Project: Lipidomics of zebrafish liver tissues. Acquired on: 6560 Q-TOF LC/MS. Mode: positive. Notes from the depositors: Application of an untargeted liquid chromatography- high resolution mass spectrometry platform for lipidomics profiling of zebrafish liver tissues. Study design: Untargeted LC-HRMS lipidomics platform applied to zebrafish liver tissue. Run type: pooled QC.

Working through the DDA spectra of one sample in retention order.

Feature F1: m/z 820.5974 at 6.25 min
184.0729 (44)[C5H15NO4P+] 185.0766 (2) 820.5855 (100)[C47H83NO8P+ (precursor)]
What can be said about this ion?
C47H83NO8P+; most likely C47H82NO8P as [M+H]+. No structure assigned. Likely class: Glycerophospholipids. (p = 0.94)

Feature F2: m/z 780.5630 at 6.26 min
71.0716 (3) 86.0962 (56)[C5H12N+] 133.1019 (3) 146.9818 (67)[C2H5NaO4P+]
184.0732 (24) 524.3170 (3) 575.5029 (21) 597.4838 (77)
598.4919 (11) 639.5229 (3) 721.4795 (100)[C39H71NaO8P+ (C3H9N lost)] 722.4788 (15)
What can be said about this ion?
C42H80NNaO8P+; most likely C42H80NO8P as [M+Na]+. No structure assigned. Likely class: Glycerophospholipids. (p = 0.97)

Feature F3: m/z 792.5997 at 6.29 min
86.0967 (4)[C5H12N+] 91.0531 (1) 184.0736 (41)[C5H15NO4P+] 185.0743 (2)
651.5285 (5) 652.5314 (2) 792.5906 (100)[C46H83NO7P+ (precursor)]
Annotation?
Lipid: PC O-38:6 (C46H82NO7P, [M+H]+).

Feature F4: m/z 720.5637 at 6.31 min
86.0980 (2) 184.0730 (65)[C5H15NO4P+] 482.3200 (3) 720.5547 (100)[C39H79NO8P+ (precursor)]
What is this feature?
Level 3: PC 31:0 | C39H78NO8P | [M+H]+. Only the total of carbons and double bonds is known.

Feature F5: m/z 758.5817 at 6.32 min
86.0968 (2) 184.0735 (45)[C5H15NO4P+] 758.5721 (100)[C42H81NO8P+ (precursor)]
Identity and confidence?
Lipid PC 34:2 (C42H80NO8P, [M+H]+); chains and positions are not fixed. (p = 0.99)

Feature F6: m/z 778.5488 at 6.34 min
637.5198 (100)[C42H69O4+] 638.5230 (26) 778.5387 (44)[C44H77NO8P+ (precursor)]
What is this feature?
PE 39:6, C44H76NO8P, [M+H]+; phosphatidylethanolamine by its class-specific fragments. Sum composition; the individual chains are not resolved.

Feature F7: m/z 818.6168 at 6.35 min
71.0732 (3) 124.9996 (3)[C2H6O4P+] 184.0734 (42)[C5H15NO4P+] 185.0777 (1)
201.1633 (2)[C15H21+] 806.5582 (2) 818.6057 (100)[C48H85NO7P+ (precursor)]
Best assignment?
ether phosphatidylcholine; PC O-40:7; C48H84NO7P; [M+H]+. Only the total of carbons and double bonds is known.

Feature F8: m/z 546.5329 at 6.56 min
82.0649 (3) 226.2182 (3) 252.2684 (21)[C17H34N+] 264.2692 (100)[C18H34N+]
265.2724 (12) 282.2798 (15)[C18H36NO+] 516.5161 (7)[C35H66NO+ (CH2O lost)] 528.5124 (14)[C36H66NO+ (H2O lost)]
546.5263 (96)[C36H68NO2+ (precursor)]
Identity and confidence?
C36H68NO2+; most likely C36H69NO3 as [M+H-H2O]+. No structure assigned. (p = 0.95)
